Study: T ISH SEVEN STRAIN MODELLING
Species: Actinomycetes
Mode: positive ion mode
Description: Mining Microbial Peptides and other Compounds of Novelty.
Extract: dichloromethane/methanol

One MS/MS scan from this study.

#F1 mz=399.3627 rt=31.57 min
strong (>30%): 381.352 [C28H45+ loss of H2O]
medium (5-30%): 255.212 [C19H27+] 241.196 [C18H25+] 297.259 [C22H33+] 283.243 [C21H31+] 227.180 [C17H23+] 213.164 [C16H21+] 201.164 [C15H21+] 187.149 [C14H19+] 311.274 [C23H35+ loss of C5H12O]
Call: The ion is C28H47O+.
Candidates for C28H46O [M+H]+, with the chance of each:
- ergost-7-en-3-one, CC(C)C(C)CCC(C)C1CCC2C3=CCC4CC(=O)CCC4(C)C3CCC21C, p=0.14
- other, p=0.86
